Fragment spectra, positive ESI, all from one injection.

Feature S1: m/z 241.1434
55.054 (70) "C4H7+ (C9H14O4 lost)"
57.070 (70) "C4H9+ (C9H12O4 lost)"
67.054 (48) "C5H7+ (C8H14O4 lost)"
69.033 (53) "C4H5O+ (C9H16O3 lost)"
69.070 (92) "C5H9+ (C8H12O4 lost)"
71.049 (44) "C4H7O+ (C9H14O3 lost)"
79.054 (46) "C6H7+ (C7H14O4 lost)"
81.070 (83) "C6H9+ (C7H12O4 lost)"
93.070 (144) "C7H9+ (C6H12O4 lost)"
95.085 (195) "C7H11+ (C6H10O4 lost)"
97.065 (68) "C6H9O+ (C7H12O3 lost)"
99.044 (43) "C5H7O2+ (C8H14O2 lost)"
107.085 (139) "C8H11+ (C5H10O4 lost)"
109.101 (119) "C8H13+ (C5H8O4 lost)"
111.080 (46) "C7H11O+ (C6H10O3 lost)"
111.117 (280) "C8H15+ (C5H6O4 lost)"
121.101 (999) "C9H13+ (C4H8O4 lost)"
123.080 (55) "C8H11O+ (C5H10O3 lost)"
129.070 (50) "C10H9+ (C3H12O4 lost)"
135.117 (248) "C10H15+ (C3H6O4 lost)"
153.127 (175) "C10H17O+ (C3H4O3 lost)"
163.086 (55)
163.112 (128) "C11H15O+ (C2H6O3 lost)"
181.122 (924) "C11H17O2+ (C2H4O2 lost)"
187.112 (45) "C13H15O+ (3 H2O lost)"
213.127 (53)
223.108 (51)
241.143 (135) "precursor"
Annotation: Ion C13H21O4+, likely [M+H]+ of C13H20O4; structure open. RT = 7.9 min

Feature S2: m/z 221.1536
67.054 (174) "C5H7+ (C9H14O2 lost)"
79.054 (183) "C6H7+ (C8H14O2 lost)"
81.069 (219) "C6H9+ (C8H12O2 lost)"
91.054 (197) "C7H7+ (C7H14O2 lost)"
93.069 (259) "C7H9+ (C7H12O2 lost)"
95.049 (213) "C6H7O+ (C8H14O lost)"
95.085 (212) "C7H11+ (C7H10O2 lost)"
105.069 (500) "C8H9+ (C6H12O2 lost)"
107.085 (257) "C8H11+ (C6H10O2 lost)"
109.064 (192) "C7H9O+ (C7H12O lost)"
119.085 (484) "C9H11+ (C5H10O2 lost)"
123.080 (336) "C8H11O+ (C6H10O lost)"
133.064 (164) "C9H9O+ (C5H12O lost)"
133.101 (261) "C10H13+ (C4H8O2 lost)"
135.080 (166) "C9H11O+ (C5H10O lost)"
137.096 (268) "C9H13O+ (C5H8O lost)"
147.080 (247) "C10H11O+ (C4H10O lost)"
147.116 (170) "C11H15+ (C3H6O2 lost)"
151.075 (169) "C9H11O2+ (C5H10 lost)"
161.059 (485)
161.096 (444) "C11H13O+ (C3H8O lost)"
161.132 (241) "C12H17+ (C2H4O2 lost)"
163.111 (246) "C11H15O+ (C3H6O lost)"
175.111 (255) "C12H15O+ (C2H6O lost)"
179.106 (191) "C11H15O2+ (C3H6 lost)"
193.158 (999) "C13H21O+ (CO lost)"
203.106 (281)
221.153 (774) "precursor"
Annotation: Ion formula C14H21O2+; adduct and structure open. RT = 6.3 min

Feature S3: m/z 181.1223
55.018 (48) "C3H3O+ (C8H14O lost)"
55.054 (90) "C4H7+ (C7H10O2 lost)"
57.935 (94)
67.054 (77) "C5H7+ (C6H10O2 lost)"
69.070 (48) "C5H9+ (C6H8O2 lost)"
79.054 (366) "C6H7+ (C5H10O2 lost)"
81.070 (189) "C6H9+ (C5H8O2 lost)"
83.049 (84) "C5H7O+ (C6H10O lost)"
91.054 (77) "C7H7+ (C4H10O2 lost)"
93.070 (600) "C7H9+ (C4H8O2 lost)"
95.049 (49) "C6H7O+ (C5H10O lost)"
95.085 (77) "C7H11+ (C4H6O2 lost)"
97.064 (43) "C6H9O+ (C5H8O lost)"
98.961 (40)
105.070 (59) "C8H9+ (C3H8O2 lost)"
107.085 (168) "C8H11+ (C3H6O2 lost)"
111.968 (46)
116.972 (445)
119.085 (113) "C9H11+ (C2H6O2 lost)"
121.065 (68) "C8H9O+ (C3H8O lost)"
121.101 (999) "C9H13+ (C2H4O2 lost)"
125.060 (59) "C7H9O2+ (C4H8 lost)"
135.117 (196) "C10H15+ (CH2O2 lost)"
139.075 (35)
139.988 (78)
145.101 (91) "C11H13+ (2 H2O lost)"
163.112 (247) "C11H15O+ (H2O lost)"
181.122 (193) "precursor"
Annotation: Ion formula C11H17O2+; adduct and structure open. RT = 6.9 min

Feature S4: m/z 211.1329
55.054 (305) "C4H7+ (C8H12O3 lost)"
67.054 (247) "C5H7+ (C7H12O3 lost)"
71.049 (200) "C4H7O+ (C8H12O2 lost)"
81.070 (338) "C6H9+ (C6H10O3 lost)"
85.065 (370) "C5H9O+ (C7H10O2 lost)"
91.054 (243) "C7H7+ (C5H12O3 lost)"
93.070 (346) "C7H9+ (C5H10O3 lost)"
95.049 (220) "C6H7O+ (C6H12O2 lost)"
95.085 (603) "C7H11+ (C5H8O3 lost)"
99.044 (313) "C5H7O2+ (C7H12O lost)"
105.070 (422) "C8H9+ (C4H10O3 lost)"
107.085 (408) "C8H11+ (C4H8O3 lost)"
109.065 (273) "C7H9O+ (C5H10O2 lost)"
109.101 (287) "C8H13+ (C4H6O3 lost)"
113.059 (224) "C6H9O2+ (C6H10O lost)"
119.085 (304) "C9H11+ (C3H8O3 lost)"
121.065 (989) "C8H9O+ (C4H10O2 lost)"
121.101 (999) "C9H13+ (C3H6O3 lost)"
123.080 (204) "C8H11O+ (C4H8O2 lost)"
123.117 (375) "C9H15+ (C3H4O3 lost)"
133.101 (709) "C10H13+ (C2H6O3 lost)"
137.096 (214) "C9H13O+ (C3H6O2 lost)"
151.075 (176) "C9H11O2+ (C3H8O lost)"
151.112 (533) "C10H15O+ (C2H4O2 lost)"
161.096 (232) "C11H13O+ (CH6O2 lost)"
179.106 (378) "C11H15O2+ (CH4O lost)"
193.122 (224) "C12H17O2+ (H2O lost)"
211.133 (320) "precursor"
Annotation: Ion C12H19O3+, likely [M+H]+ of C12H18O3; structure open. RT = 7.6 min

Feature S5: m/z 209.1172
55.018 (272) "C3H3O+ (C9H14O2 lost)"
55.054 (176) "C4H7+ (C8H10O3 lost)"
67.054 (416) "C5H7+ (C7H10O3 lost)"
69.070 (158) "C5H9+ (C7H8O3 lost)"
79.054 (295) "C6H7+ (C6H10O3 lost)"
81.070 (409) "C6H9+ (C6H8O3 lost)"
83.049 (517) "C5H7O+ (C7H10O2 lost)"
91.054 (211) "C7H7+ (C5H10O3 lost)"
93.070 (496) "C7H9+ (C5H8O3 lost)"
95.085 (221) "C7H11+ (C5H6O3 lost)"
97.065 (157) "C6H9O+ (C6H8O2 lost)"
99.044 (167) "C5H7O2+ (C7H10O lost)"
107.085 (322) "C8H11+ (C4H6O3 lost)"
109.101 (325) "C8H13+ (C4H4O3 lost)"
111.044 (968) "C6H7O2+ (C6H10O lost)"
111.080 (246) "C7H11O+ (C5H6O2 lost)"
121.101 (272) "C9H13+ (C3H4O3 lost)"
125.060 (311) "C7H9O2+ (C5H8O lost)"
129.055 (212) "C6H9O3+ (C6H8 lost)"
131.085 (241) "C10H11+ (C2H6O3 lost)"
135.117 (265) "C10H15+ (C2H2O3 lost)"
145.101 (351) "C11H13+ (CH2O2 + H2O lost)"
149.096 (423) "C10H13O+ (C2H4O2 lost)"
163.112 (553) "C11H15O+ (CH2O2 lost)"
173.096 (175) "C12H13O+ (2 H2O lost)"
181.122 (225) "C11H17O2+ (CO lost)"
191.107 (582) "C12H15O2+ (H2O lost)"
209.117 (999) "precursor"
Annotation: Ion formula C12H17O3+; adduct and structure open. RT = 6.9 min

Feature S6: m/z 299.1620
57.070 (999) "C4H9+ (*CCCC)"
59.049 (59) "C3H7O+"
81.070 (23)
83.085 (302) "C6H11+"
95.085 (23)
98.984 (191) "H4O4P+"
101.096 (383) "C6H13O+ (*CCOCCCC)"
109.101 (24)
125.000 (57)
127.112 (40)
143.010 (160) "C2H8O5P+ (C10H20O lost)"
199.073 (718) "C6H16O5P+ (*OP(=O)(O)OCCOCCCC)"
243.099 (26)
299.162 (205) "precursor"
Annotation: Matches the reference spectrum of Bis(2-butoxyethyl) hydrogen phosphate. Formula C12H27O6P, ion [M+H]+, structure CCCCOCCOP(=O)(O)OCCOCCCC. A positional isomer or stereoisomer could give the same spectrum. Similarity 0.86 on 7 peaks. RT = 10.2 min

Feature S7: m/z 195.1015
55.054 (27)
57.070 (26)
67.054 (31)
68.997 (452) "C3HO2+ (C8H14O lost)"
69.033 (25)
69.070 (26)
79.054 (41) "C6H7+ (C5H8O3 lost)"
81.070 (51) "C6H9+ (C5H6O3 lost)"
83.049 (41) "C5H7O+ (C6H8O2 lost)"
85.101 (164)
91.054 (28)
93.070 (53) "C7H9+ (C4H6O3 lost)"
97.065 (34)
107.085 (127) "C8H11+ (C3H4O3 lost)"
109.101 (29)
111.044 (35)
111.080 (26)
119.085 (27)
121.101 (32)
125.096 (262) "C8H13O+ (C3H2O2 lost)"
135.080 (67) "C9H11O+ (C2H4O2 lost)"
135.117 (29)
136.047 (32)
137.096 (34)
149.096 (51) "C10H13O+ (CH2O2 lost)"
153.091 (999) "C9H13O2+ (C2H2O lost)"
177.091 (26)
195.102 (210) "precursor"
Annotation: Ion formula C11H15O3+; adduct and structure open. RT = 6.4 min

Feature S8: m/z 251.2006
55.054 (367) "C4H7+ (C12H20O2 lost)"
57.070 (357) "C4H9+ (C12H18O2 lost)"
67.054 (640) "C5H7+ (C11H20O2 lost)"
69.070 (366) "C5H9+ (C11H18O2 lost)"
79.054 (350) "C6H7+ (C10H20O2 lost)"
81.070 (949) "C6H9+ (C10H18O2 lost)"
85.065 (223) "C5H9O+ (C11H18O lost)"
91.054 (222) "C7H7+ (C9H20O2 lost)"
93.070 (500) "C7H9+ (C9H18O2 lost)"
95.049 (289) "C6H7O+ (C10H20O lost)"
95.085 (999) "C7H11+ (C9H16O2 lost)"
97.064 (285) "C6H9O+ (C10H18O lost)"
105.070 (223) "C8H9+ (C8H18O2 lost)"
107.085 (444) "C8H11+ (C8H16O2 lost)"
109.065 (362) "C7H9O+ (C9H18O lost)"
109.101 (498) "C8H13+ (C8H14O2 lost)"
119.085 (254) "C9H11+ (C7H16O2 lost)"
121.101 (489) "C9H13+ (C7H14O2 lost)"
123.080 (220) "C8H11O+ (C8H16O lost)"
131.085 (215) "C10H11+ (C6H16O2 lost)"
133.101 (439) "C10H13+ (C6H14O2 lost)"
135.117 (284) "C10H15+ (C6H12O2 lost)"
147.117 (209) "C11H15+ (C5H12O2 lost)"
181.075 (274)
215.179 (211) "C16H23+ (2 H2O lost)"
233.144 (588)
233.190 (203) "C16H25O+ (H2O lost)"
251.200 (766) "precursor"
Annotation: Ion formula C16H27O2+; adduct and structure open. RT = 9.4 min

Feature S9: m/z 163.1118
55.018 (69) "C3H3O+ (C8H12 lost)"
55.054 (54) "C4H7+ (C7H8O lost)"
67.054 (57) "C5H7+ (C6H8O lost)"
69.033 (41) "C4H5O+ (C7H10 lost)"
69.070 (43) "C5H9+ (C6H6O lost)"
79.054 (186) "C6H7+ (C5H8O lost)"
81.070 (79) "C6H9+ (C5H6O lost)"
91.054 (195) "C7H7+ (C4H8O lost)"
93.070 (262) "C7H9+ (C4H6O lost)"
95.049 (93) "C6H7O+ (C5H8 lost)"
95.085 (40) "C7H11+ (C4H4O lost)"
105.044 (26)
105.070 (124) "C8H9+ (C3H6O lost)"
107.049 (103) "C7H7O+ (C4H8 lost)"
107.085 (255) "C8H11+ (C3H4O lost)"
115.054 (37)
117.070 (98) "C9H9+ (C2H6O lost)"
119.085 (105) "C9H11+ (C2H4O lost)"
121.065 (104) "C8H9O+ (C3H6 lost)"
121.101 (160) "C9H13+ (C2H2O lost)"
130.078 (37) "C10H10+•"
135.044 (24)
135.080 (119) "C9H11O+ (C2H4 lost)"
135.117 (104) "C10H15+ (CO lost)"
145.065 (24)
145.101 (151) "C11H13+ (H2O lost)"
148.088 (51)
163.112 (999) "precursor"
Annotation: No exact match. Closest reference: Dihydrojasmonic Acid, CCCCCC1C(=O)CCC1CC(=O)O ([M+H-2H2O]+ 177.1274), shifted by -14.0157 (-CH2). Ion formula C11H15O+. The formula is firmer than the structure. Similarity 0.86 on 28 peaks. RT = 8.8 min

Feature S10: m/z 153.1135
54.034 (72) "C3H4N+ (C4H9N3 lost)"
55.054 (44) "C4H7+ (C3H6N4 lost)"
59.060 (39)
68.049 (96) "C4H6N+ (C3H7N3 lost)"
69.045 (91) "C3H5N2+ (C4H8N2 lost)"
70.052 (47)
70.065 (245) "C4H8N+ (C3H5N3 lost)"
71.060 (86) "C3H7N2+ (C4H6N2 lost)"
72.081 (65) "C4H10N+ (C3H3N3 lost)"
79.054 (40)
83.060 (64) "C4H7N2+ (C3H6N2 lost)"
84.081 (33)
85.076 (110) "C4H9N2+ (C3H4N2 lost)"
89.002 (47)
93.045 (44) "C5H5N2+ (C2H8N2 lost)"
93.070 (28)
94.052 (33)
95.060 (232) "C5H7N2+ (C2H6N2 lost)"
96.055 (35)
98.071 (36)
109.076 (58) "C6H9N2+ (CH4N2 lost)"
110.071 (999) "C5H8N3+ (C2H5N lost)"
111.079 (725)
111.092 (130) "C6H11N2+ (CH2N2 lost)"
112.087 (556) "C5H10N3+ (C2H3N lost)"
126.102 (45) "C6H12N3+ (HCN lost)"
136.087 (303) "C7H10N3+ (NH3 lost)"
153.113 (591) "precursor"
Annotation: Ion formula C7H13N4+; adduct and structure open. RT = 10.7 min

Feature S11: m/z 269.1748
81.070 (299) "C6H9+ (C9H16O4 lost)"
83.049 (175) "C5H7O+ (C10H18O3 lost)"
93.070 (161) "C7H9+ (C8H16O4 lost)"
95.085 (364) "C7H11+ (C8H14O4 lost)"
101.060 (909) "C5H9O2+ (C10H16O2 lost)"
105.070 (432) "C8H9+ (C7H16O4 lost)"
107.085 (999) "C8H11+ (C7H14O4 lost)"
109.101 (155) "C8H13+ (C7H12O4 lost)"
111.080 (377) "C7H11O+ (C8H14O3 lost)"
119.085 (154) "C9H11+ (C6H14O4 lost)"
121.101 (229) "C9H13+ (C6H12O4 lost)"
123.117 (359) "C9H15+ (C6H10O4 lost)"
125.096 (189) "C8H13O+ (C7H12O3 lost)"
127.075 (214) "C7H11O2+ (C8H14O2 lost)"
129.055 (411) "C6H9O3+ (C9H16O lost)"
133.101 (416) "C10H13+ (C5H12O4 lost)"
139.075 (363) "C8H11O2+ (C7H14O2 lost)"
147.117 (164) "C11H15+ (C4H10O4 lost)"
173.132 (404) "C13H17+ (C2H8O4 lost)"
175.112 (295) "C12H15O+ (C3H10O3 lost)"
191.143 (231) "C13H19O+ (C2H6O3 lost)"
193.122 (257) "C12H17O2+ (C3H8O2 lost)"
197.132 (470) "C15H17+ (H8O4 lost)"
209.153 (209) "C13H21O2+ (C2H4O2 lost)"
215.143 (500) "C15H19O+ (3 H2O lost)"
233.153 (965) "C15H21O2+ (2 H2O lost)"
251.164 (742) "C15H23O3+ (H2O lost)"
269.174 (203) "precursor"
Annotation: Ion formula C15H25O4+; adduct and structure open. RT = 6.9 min

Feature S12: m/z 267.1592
55.054 (500) "C4H7+"
79.054 (235) "C6H7+ (C9H16O4 lost)"
81.070 (581) "C6H9+ (C9H14O4 lost)"
83.049 (256) "C5H7O+ (C10H16O3 lost)"
93.070 (548) "C7H9+ (C8H14O4 lost)"
95.085 (468) "C7H11+ (C8H12O4 lost)"
99.044 (403) "C5H7O2+ (C10H16O2 lost)"
101.059 (862) "C5H9O2+ (C10H14O2 lost)"
105.070 (359) "C8H9+ (C7H14O4 lost)"
107.085 (260) "C8H11+ (C7H12O4 lost)"
109.065 (228) "C7H9O+ (C8H14O3 lost)"
119.085 (395) "C9H11+ (C6H12O4 lost)"
121.101 (923) "C9H13+ (C6H10O4 lost)"
123.080 (352) "C8H11O+ (C7H12O3 lost)"
129.054 (231) "C6H9O3+ (C9H14O lost)"
131.085 (328) "C10H11+ (C5H12O4 lost)"
137.096 (217) "C9H13O+ (C6H10O3 lost)"
139.111 (333) "C9H15O+ (C6H8O3 lost)"
145.101 (363) "C11H13+ (C4H10O4 lost)"
147.117 (286) "C11H15+ (C4H8O4 lost)"
163.111 (241) "C11H15O+ (C4H8O3 lost)"
171.117 (285) "C13H15+ (C2H8O4 lost)"
189.127 (372) "C13H17O+ (C2H6O3 lost)"
191.106 (999) "C12H15O2+ (C3H8O2 lost)"
207.138 (378) "C13H19O2+ (C2H4O2 lost)"
209.117 (321) "C12H17O3+ (C3H6O lost)"
231.138 (388) "C15H19O2+ (2 H2O lost)"
249.148 (679) "C15H21O3+ (H2O lost)"
Annotation: Ion formula C15H23O4+; adduct and structure open. RT = 7.7 min

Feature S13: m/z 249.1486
67.054 (111) "C5H7+ (C10H14O3 lost)"
95.049 (120) "C6H7O+ (C9H14O2 lost)"
95.085 (129) "C7H11+ (C8H10O3 lost)"
97.028 (215) "C5H5O2+ (C10H16O lost)"
107.085 (124) "C8H11+ (C7H10O3 lost)"
109.101 (566) "C8H13+ (C7H8O3 lost)"
111.044 (950) "C6H7O2+ (C9H14O lost)"
119.085 (178) "C9H11+ (C6H10O3 lost)"
121.101 (117) "C9H13+ (C6H8O3 lost)"
125.060 (98) "C7H9O2+ (C8H12O lost)"
133.101 (234) "C10H13+ (C5H8O3 lost)"
135.117 (100) "C10H15+ (C5H6O3 lost)"
137.096 (999) "C9H13O+ (C6H8O2 lost)"
139.112 (347) "C9H15O+ (C6H6O2 lost)"
147.117 (104) "C11H15+ (C4H6O3 lost)"
152.120 (120)
161.096 (100) "C11H13O+ (C4H8O2 lost)"
161.132 (150) "C12H17+ (C3H4O3 lost)"
171.117 (100) "C13H15+ (C2H6O3 lost)"
175.112 (98) "C12H15O+ (C3H6O2 lost)"
175.148 (237) "C13H19+ (C2H2O3 lost)"
185.132 (123) "C14H17+ (CH2O2 + H2O lost)"
189.127 (324) "C13H17O+ (C2H4O2 lost)"
203.107 (414) "C13H15O2+ (C2H6O lost)"
203.143 (269) "C14H19O+ (CH2O2 lost)"
213.127 (99) "C15H17O+ (2 H2O lost)"
231.138 (320) "C15H19O2+ (H2O lost)"
249.148 (785) "precursor"
Annotation: Ion C15H21O3+, likely [M+H]+ of C15H20O3; structure open. RT = 7.0 min

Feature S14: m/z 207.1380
69.070 (694) "C5H9+ (C8H10O2 lost)"
81.070 (124) "C6H9+ (C7H10O2 lost)"
85.065 (187) "C5H9O+ (C8H10O lost)"
91.054 (192) "C7H7+ (C6H12O2 lost)"
93.070 (179) "C7H9+ (C6H10O2 lost)"
95.049 (473) "C6H7O+ (C7H12O lost)"
95.085 (117) "C7H11+ (C6H8O2 lost)"
105.070 (317) "C8H9+ (C5H10O2 lost)"
107.085 (670) "C8H11+ (C5H8O2 lost)"
109.065 (364) "C7H9O+ (C6H10O lost)"
119.085 (430) "C9H11+ (C4H8O2 lost)"
121.065 (112) "C8H9O+ (C5H10O lost)"
121.101 (188) "C9H13+ (C4H6O2 lost)"
123.080 (193) "C8H11O+ (C5H8O lost)"
131.085 (109) "C10H11+ (C3H8O2 lost)"
133.101 (163) "C10H13+ (C3H6O2 lost)"
137.060 (152) "C8H9O2+ (C5H10 lost)"
145.101 (121) "C11H13+ (C2H6O2 lost)"
147.080 (170) "C10H11O+ (C3H8O lost)"
147.117 (653) "C11H15+ (C2H4O2 lost)"
149.096 (790) "C10H13O+ (C3H6O lost)"
151.075 (167) "C9H11O2+ (C4H8 lost)"
161.096 (225) "C11H13O+ (C2H6O lost)"
161.132 (146) "C12H17+ (CH2O2 lost)"
165.127 (425) "C11H17O+ (C2H2O lost)"
171.117 (139) "C13H15+ (2 H2O lost)"
189.127 (422) "C13H17O+ (H2O lost)"
207.138 (999) "precursor"
Annotation: Ion formula C13H19O2+; adduct and structure open. RT = 6.6 min

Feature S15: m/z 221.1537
55.054 (123) "C4H7+ (C10H14O2 lost)"
57.070 (116) "C4H9+ (C10H12O2 lost)"
67.054 (150) "C5H7+ (C9H14O2 lost)"
69.070 (100) "C5H9+ (C9H12O2 lost)"
71.085 (149) "C5H11+ (C9H10O2 lost)"
79.054 (226) "C6H7+ (C8H14O2 lost)"
81.070 (206) "C6H9+ (C8H12O2 lost)"
91.054 (139) "C7H7+ (C7H14O2 lost)"
93.070 (200) "C7H9+ (C7H12O2 lost)"
95.049 (108) "C6H7O+ (C8H14O lost)"
95.085 (222) "C7H11+ (C7H10O2 lost)"
97.064 (97) "C6H9O+ (C8H12O lost)"
105.070 (204) "C8H9+ (C6H12O2 lost)"
107.085 (110) "C8H11+ (C6H10O2 lost)"
109.065 (120) "C7H9O+ (C7H12O lost)"
109.101 (126) "C8H13+ (C6H8O2 lost)"
119.085 (204) "C9H11+ (C5H10O2 lost)"
123.080 (267) "C8H11O+ (C6H10O lost)"
125.060 (250) "C7H9O2+ (C7H12 lost)"
133.101 (147) "C10H13+ (C4H8O2 lost)"
137.096 (104) "C9H13O+ (C5H8O lost)"
161.096 (117) "C11H13O+ (C3H8O lost)"
161.132 (165) "C12H17+ (C2H4O2 lost)"
175.148 (105) "C13H19+ (CH2O2 lost)"
177.127 (273) "C12H17O+ (C2H4O lost)"
193.159 (995) "C13H21O+ (CO lost)"
203.143 (112) "C14H19O+ (H2O lost)"
221.153 (999) "precursor"
Annotation: Ion formula C14H21O2+; adduct and structure open. RT = 7.8 min

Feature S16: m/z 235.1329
67.054 (200) "C5H7+ (C9H12O3 lost)"
79.054 (274) "C6H7+ (C8H12O3 lost)"
81.070 (343) "C6H9+ (C8H10O3 lost)"
91.054 (264) "C7H7+ (C7H12O3 lost)"
93.070 (406) "C7H9+ (C7H10O3 lost)"
95.049 (251) "C6H7O+ (C8H12O2 lost)"
95.085 (286) "C7H11+ (C7H8O3 lost)"
105.070 (244) "C8H9+ (C6H10O3 lost)"
107.085 (258) "C8H11+ (C6H8O3 lost)"
109.065 (212) "C7H9O+ (C7H10O2 lost)"
109.101 (216) "C8H13+ (C6H6O3 lost)"
119.085 (354) "C9H11+ (C5H8O3 lost)"
121.064 (158) "C8H9O+ (C6H10O2 lost)"
121.101 (166) "C9H13+ (C5H6O3 lost)"
123.044 (999) "C7H7O2+ (C7H12O lost)"
131.085 (189) "C10H11+ (C4H8O3 lost)"
133.101 (279) "C10H13+ (C4H6O3 lost)"
137.060 (163) "C8H9O2+ (C6H10O lost)"
147.080 (243) "C10H11O+ (C4H8O2 lost)"
147.117 (262) "C11H15+ (C3H4O3 lost)"
161.096 (173) "C11H13O+ (C3H6O2 lost)"
161.132 (160) "C12H17+ (C2H2O3 lost)"
175.075 (282) "C11H11O2+ (C3H8O lost)"
175.112 (303) "C12H15O+ (C2H4O2 lost)"
179.154 (481)
189.127 (215) "C13H17O+ (CH2O2 lost)"
217.122 (250) "C14H17O2+ (H2O lost)"
235.132 (711) "precursor"
Annotation: Ion formula C14H19O3+; adduct and structure open. RT = 6.5 min

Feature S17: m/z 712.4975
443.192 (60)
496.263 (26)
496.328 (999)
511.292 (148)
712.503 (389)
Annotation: Not annotated. RT = 10.0 min

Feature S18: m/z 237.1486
81.070 (32) "C6H9+ (C8H12O3 lost)"
83.049 (31) "C5H7O+ (C9H14O2 lost)"
85.028 (44) "C4H5O2+ (C10H16O lost)"
93.070 (74) "C7H9+ (C7H12O3 lost)"
95.049 (33) "C6H7O+ (C8H14O2 lost)"
99.044 (39) "C5H7O2+ (C9H14O lost)"
105.070 (24) "C8H9+ (C6H12O3 lost)"
107.085 (40) "C8H11+ (C6H10O3 lost)"
109.065 (89) "C7H9O+ (C7H12O2 lost)"
119.085 (35) "C9H11+ (C5H10O3 lost)"
121.065 (85) "C8H9O+ (C6H12O2 lost)"
121.101 (26) "C9H13+ (C5H8O3 lost)"
131.085 (44) "C10H11+ (C4H10O3 lost)"
133.101 (27) "C10H13+ (C4H8O3 lost)"
135.080 (78) "C9H11O+ (C5H10O2 lost)"
137.060 (88) "C8H9O2+ (C6H12O lost)"
139.075 (54) "C8H11O2+ (C6H10O lost)"
144.093 (37) "C11H12+•"
151.075 (44) "C9H11O2+ (C5H10O lost)"
153.091 (25) "C9H13O2+ (C5H8O lost)"
159.117 (284) "C12H15+ (C2H6O3 lost)"
161.096 (27) "C11H13O+ (C3H8O2 lost)"
163.075 (123) "C10H11O2+ (C4H10O lost)"
173.132 (27) "C13H17+ (CH2O2 + H2O lost)"
177.127 (86) "C12H17O+ (C2H4O2 lost)"
181.086 (195) "C10H13O3+ (C4H8 lost)"
219.138 (106) "C14H19O2+ (H2O lost)"
237.148 (999) "precursor"
Annotation: Ion formula C14H21O3+; adduct and structure open. RT = 6.4 min

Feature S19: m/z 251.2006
55.018 (348) "C3H3O+ (C13H24O lost)"
55.054 (536) "C4H7+ (C12H20O2 lost)"
57.070 (336) "C4H9+ (C12H18O2 lost)"
67.054 (773) "C5H7+ (C11H20O2 lost)"
69.070 (291) "C5H9+ (C11H18O2 lost)"
71.085 (492) "C5H11+ (C11H16O2 lost)"
79.054 (345) "C6H7+ (C10H20O2 lost)"
81.070 (910) "C6H9+ (C10H18O2 lost)"
83.085 (173) "C6H11+ (C10H16O2 lost)"
91.054 (238) "C7H7+ (C9H20O2 lost)"
93.070 (495) "C7H9+ (C9H18O2 lost)"
95.049 (174) "C6H7O+ (C10H20O lost)"
95.085 (999) "C7H11+ (C9H16O2 lost)"
97.064 (211) "C6H9O+ (C10H18O lost)"
97.101 (210) "C7H13+ (C9H14O2 lost)"
99.080 (398) "C6H11O+ (C10H16O lost)"
107.085 (460) "C8H11+ (C8H16O2 lost)"
109.101 (667) "C8H13+ (C8H14O2 lost)"
119.085 (553) "C9H11+ (C7H16O2 lost)"
121.101 (392) "C9H13+ (C7H14O2 lost)"
123.116 (207) "C9H15+ (C7H12O2 lost)"
125.096 (411) "C8H13O+ (C8H14O lost)"
133.101 (242) "C10H13+ (C6H14O2 lost)"
135.116 (345) "C10H15+ (C6H12O2 lost)"
149.132 (177) "C11H17+ (C5H10O2 lost)"
159.117 (164)
233.190 (301) "C16H25O+ (H2O lost)"
251.200 (873) "precursor"
Annotation: Ion formula C16H27O2+; adduct and structure open. RT = 9.8 min

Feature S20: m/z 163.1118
55.018 (163) "C3H3O+ (C8H12 lost)"
55.054 (54) "C4H7+ (C7H8O lost)"
67.054 (99) "C5H7+ (C6H8O lost)"
69.033 (27) "C4H5O+ (C7H10 lost)"
69.070 (38) "C5H9+ (C6H6O lost)"
79.054 (295) "C6H7+ (C5H8O lost)"
81.070 (103) "C6H9+ (C5H6O lost)"
83.049 (28) "C5H7O+ (C6H8 lost)"
91.054 (200) "C7H7+ (C4H8O lost)"
93.070 (374) "C7H9+ (C4H6O lost)"
95.049 (93) "C6H7O+ (C5H8 lost)"
95.085 (48) "C7H11+ (C4H4O lost)"
105.045 (25)
105.070 (114) "C8H9+ (C3H6O lost)"
107.049 (73) "C7H7O+ (C4H8 lost)"
107.085 (268) "C8H11+ (C3H4O lost)"
109.065 (26) "C7H9O+ (C4H6 lost)"
115.054 (23) "C9H7+ (C2H8O lost)"
117.070 (139) "C9H9+ (C2H6O lost)"
119.085 (180) "C9H11+ (C2H4O lost)"
121.065 (101) "C8H9O+ (C3H6 lost)"
121.101 (173) "C9H13+ (C2H2O lost)"
130.078 (42) "C10H10+•"
133.065 (24) "C9H9O+ (C2H6 lost)"
135.080 (83) "C9H11O+ (C2H4 lost)"
135.117 (164) "C10H15+ (CO lost)"
145.101 (225) "C11H13+ (H2O lost)"
163.112 (999) "precursor"
Annotation: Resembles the [M+H-2H2O]+ spectrum of Dihydrojasmonic Acid (CCCCCC1C(=O)CCC1CC(=O)O, m/z 177.1274); the precursor differs by -CH2. Ion formula C11H15O+. Treat the relationship as a lead only. RT = 6.9 min

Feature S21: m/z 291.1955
67.054 (125) "C5H7+"
79.054 (142) "C6H7+"
81.069 (211) "C6H9+"
91.054 (101) "C7H7+"
93.070 (213) "C7H9+ (C11H18O3 lost)"
95.085 (158) "C7H11+ (C11H16O3 lost)"
105.070 (146) "C8H9+ (C10H18O3 lost)"
107.085 (170) "C8H11+ (C10H16O3 lost)"
109.064 (306) "C7H9O+ (C11H18O2 lost)"
109.101 (128) "C8H13+ (C10H14O3 lost)"
119.085 (215) "C9H11+ (C9H16O3 lost)"
121.064 (105) "C8H9O+ (C10H18O2 lost)"
121.101 (109) "C9H13+ (C9H14O3 lost)"
123.080 (134) "C8H11O+ (C10H16O2 lost)"
125.096 (202) "C8H13O+ (C10H14O2 lost)"
131.085 (184) "C10H11+ (C8H16O3 lost)"
133.101 (128) "C10H13+ (C8H14O3 lost)"
135.080 (253) "C9H11O+ (C9H16O2 lost)"
145.101 (243) "C11H13+ (C7H14O3 lost)"
147.080 (130) "C10H11O+ (C8H16O2 lost)"
149.096 (224) "C10H13O+ (C8H14O2 lost)"
159.116 (112) "C12H15+ (C6H12O3 lost)"
161.096 (137) "C11H13O+ (C7H14O2 lost)"
163.111 (150) "C11H15O+ (C7H12O2 lost)"
175.111 (127) "C12H15O+ (C6H12O2 lost)"
187.111 (133) "C13H15O+ (C5H12O2 lost)"
273.184 (509) "C18H25O2+ (H2O lost)"
291.195 (999) "precursor"
Annotation: Ion formula C18H27O3+; adduct and structure open. RT = 7.0 min

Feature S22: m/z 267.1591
67.054 (61) "C5H7+"
69.070 (55) "C5H9+ (C10H14O4 lost)"
71.049 (35)
81.070 (41) "C6H9+ (C9H14O4 lost)"
85.065 (38)
93.070 (59) "C7H9+ (C8H14O4 lost)"
95.085 (41) "C7H11+ (C8H12O4 lost)"
105.070 (63) "C8H9+ (C7H14O4 lost)"
107.085 (47) "C8H11+ (C7H12O4 lost)"
109.101 (999) "C8H13+ (C7H10O4 lost)"
111.044 (75) "C6H7O2+ (C9H16O2 lost)"
119.085 (43) "C9H11+ (C6H12O4 lost)"
121.101 (41) "C9H13+ (C6H10O4 lost)"
127.112 (110) "C8H15O+ (C7H8O3 lost)"
133.101 (46) "C10H13+ (C5H10O4 lost)"
145.101 (35)
147.080 (71) "C10H11O+ (C5H12O3 lost)"
161.132 (67) "C12H17+ (C3H6O4 lost)"
165.091 (39)
183.101 (80) "C10H15O3+ (C5H8O lost)"
189.127 (210) "C13H17O+ (C2H6O3 lost)"
191.106 (34)
207.138 (136) "C13H19O2+ (C2H4O2 lost)"
213.127 (33)
221.153 (105) "C14H21O2+ (CH2O2 lost)"
231.138 (58) "C15H19O2+ (2 H2O lost)"
249.148 (170) "C15H21O3+ (H2O lost)"
267.159 (100) "precursor"
Annotation: Ion formula C15H23O4+; adduct and structure open. RT = 6.7 min

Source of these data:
MS platform: Orbitrap Fusion Lumos
Preparation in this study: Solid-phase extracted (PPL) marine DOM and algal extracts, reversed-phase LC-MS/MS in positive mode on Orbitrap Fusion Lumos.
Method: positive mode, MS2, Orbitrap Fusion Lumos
Material: algal extract
Study: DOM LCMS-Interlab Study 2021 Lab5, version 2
